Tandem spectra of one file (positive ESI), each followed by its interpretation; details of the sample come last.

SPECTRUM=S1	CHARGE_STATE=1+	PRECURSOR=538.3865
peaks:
- 98.9846 -- 6 H4O4P+
- 109.0996 -- 13 C8H13+
- 173.0255 -- 6
- 254.2933 -- 6
- 256.2599 -- 6
- 282.2744 -- 6
- 284.2999 -- 7
- 366.3707 -- 32 C24H48NO+
- 397.3678 -- 100 C25H49O3+
- 398.3693 -- 29
- 399.3658 -- 8
- 522.5207 -- 9
- 536.5764 -- 18
- 538.3790 -- 6 precursor
//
Lipid: LPE 22:0 (C27H56NO7P, [M+H]+). tR 8.9 min.

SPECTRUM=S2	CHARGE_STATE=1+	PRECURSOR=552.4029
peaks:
- 85.0983 -- 13
- 113.1322 -- 12 C8H17+
- 123.1106 -- 13
- 142.0231 -- 13
- 239.1870 -- 14
- 251.2610 -- 13
- 253.2797 -- 15
- 264.2703 -- 100
- 265.2759 -- 21
- 270.2839 -- 13
- 380.3901 -- 25 C25H50NO+
- 411.3845 -- 79 C26H51O3+
- 412.3882 -- 38
- 550.6339 -- 17
//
[M+H]+ of LPE 23:0, C28H58NO7P (rule-based lipid annotation). Branching and the place of the chain on the backbone are not determined. tR 9.3 min.

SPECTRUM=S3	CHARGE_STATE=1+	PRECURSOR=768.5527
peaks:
- 146.9810 -- 15
- 164.0120 -- 30
- 184.0733 -- 100
- 184.1488 -- 13
- 185.0760 -- 15
- 341.3076 -- 14
- 605.5549 -- 16
- 627.5341 -- 40 C41H71O4+
- 629.4842 -- 14
- 631.5678 -- 22 C41H75O4+
- 666.4756 -- 13
- 710.5134 -- 12 C40H73NO7P+ (C3H6O lost)
- 721.4704 -- 14
- 725.5633 -- 14
//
Ion formula C43H79NO8P+; adduct and structure open. Class: Glycerophospholipids. tR 9.9 min.

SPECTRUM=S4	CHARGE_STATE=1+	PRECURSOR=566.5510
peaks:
- 188.2280 -- 7
- 236.2359 -- 10 C16H30N+
- 252.2653 -- 8
- 264.2675 -- 100 C18H34N+
- 265.2719 -- 18
- 281.2909 -- 7
- 282.2791 -- 26 C18H36NO+
- 310.3087 -- 15 C20H40NO+
- 310.3463 -- 7 C21H44N+
- 311.3074 -- 11
- 312.3264 -- 17 C20H42NO+
- 548.5406 -- 11 C36H70NO2+ (H2O lost)
- 564.5098 -- 10
- 564.6119 -- 12
//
ceramide; Cer 18:1;O2/18:0; C36H71NO3; [M+H]+. tR 11.0 min.

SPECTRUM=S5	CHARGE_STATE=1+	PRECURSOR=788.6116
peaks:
- 184.0733 -- 100
- 184.1056 -- 7
- 185.0740 -- 12
- 237.0609 -- 6
- 269.2258 -- 6 C20H29+
- 443.2876 -- 7 C24H44O5P+
- 469.2672 -- 6
- 484.3724 -- 7 C24H55NO6P+
- 507.4026 -- 6 C31H55O5+
- 627.5352 -- 6 C41H71O4+
- 649.5129 -- 13 C36H74O7P+
- 747.4988 -- 7
- 786.6149 -- 12
- 788.6175 -- 14 precursor
//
Fragments are those of a phosphatidylcholine. Mass fits PC 36:1, C44H86NO8P, as [M+H]+. Sum composition; the individual chains are not resolved. tR 11.9 min.

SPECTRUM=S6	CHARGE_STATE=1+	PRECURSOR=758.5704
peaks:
- 45.9367 -- 5
- 96.8867 -- 5
- 104.8817 -- 5
- 137.1523 -- 5
- 184.0735 -- 100
- 185.0780 -- 18
- 186.0855 -- 5
- 195.1501 -- 6
- 239.2423 -- 5
- 461.4163 -- 5 C27H57O5+
- 601.5107 -- 5
- 662.6224 -- 6
- 756.5699 -- 7
- 758.5694 -- 14 precursor
//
Lipid: PC 34:2 (C42H80NO8P, [M+H]+). Only the total of carbons and double bonds is known. tR 11.9 min.

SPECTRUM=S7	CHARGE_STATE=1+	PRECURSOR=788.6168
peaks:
- 84.9226 -- 11
- 120.9694 -- 14 C2H2O4P+
- 124.0896 -- 13
- 132.9852 -- 11
- 146.0027 -- 12
- 176.0594 -- 11
- 184.0740 -- 100
- 185.9832 -- 10
- 216.9288 -- 12
- 254.9843 -- 10
- 439.9353 -- 10
- 649.5175 -- 10 C36H74O7P+
- 666.4662 -- 10
- 786.4980 -- 10
//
Fragments are those of a phosphatidylcholine. Mass fits PC 36:1, C44H86NO8P, as [M+H]+. Only the total of carbons and double bonds is known. tR 12.4 min.

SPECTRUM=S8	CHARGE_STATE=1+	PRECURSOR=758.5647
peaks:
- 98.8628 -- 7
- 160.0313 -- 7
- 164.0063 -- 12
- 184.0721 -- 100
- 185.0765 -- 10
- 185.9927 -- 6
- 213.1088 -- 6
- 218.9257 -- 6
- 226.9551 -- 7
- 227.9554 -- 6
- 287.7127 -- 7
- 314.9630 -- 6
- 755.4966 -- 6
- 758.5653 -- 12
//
[M+H]+ of PC 34:2, C42H80NO8P (rule-based lipid annotation). tR 12.5 min.

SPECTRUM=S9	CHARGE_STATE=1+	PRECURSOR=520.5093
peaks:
- 83.0858 -- 6 C6H11+
- 101.0692 -- 7
- 124.0905 -- 8
- 158.9598 -- 6
- 190.0491 -- 6
- 252.2684 -- 11 C17H34N+
- 264.2679 -- 100 C18H34N+
- 265.2707 -- 38
- 266.2725 -- 9
- 270.3159 -- 8 C18H40N+
- 282.2788 -- 18 C18H36NO+
- 472.2998 -- 6
- 476.0353 -- 7
- 486.3874 -- 6
//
Level 3: Cer 18:1;O2/16:0 | C34H67NO3 | [M+H-H2O]+. tR 12.5 min.

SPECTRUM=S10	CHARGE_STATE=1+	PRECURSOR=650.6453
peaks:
- 252.2692 -- 33 C17H34N+
- 264.2673 -- 100 C18H34N+
- 265.2714 -- 34
- 282.2802 -- 16 C18H36NO+
- 282.3243 -- 21
- 283.2785 -- 14
- 292.2989 -- 19 C20H38N+
- 305.2123 -- 13
- 342.9429 -- 18
- 352.4092 -- 19
- 388.3836 -- 14
- 450.5375 -- 13
- 630.6118 -- 16
- 631.6269 -- 17
//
Lipid: Cer 18:1;O2/24:0 (C42H83NO3, [M+H]+). tR 12.7 min.

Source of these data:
Organism listed for the study: Homo sapiens
MS platform: maXis
Preparation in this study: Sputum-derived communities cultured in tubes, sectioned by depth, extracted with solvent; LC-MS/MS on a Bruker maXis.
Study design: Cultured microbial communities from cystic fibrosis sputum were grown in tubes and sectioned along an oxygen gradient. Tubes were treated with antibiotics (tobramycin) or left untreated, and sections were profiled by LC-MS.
Run details: material: sputum culture section
Project: 3D WinCF Tubes
Tags: cystic fibrosis
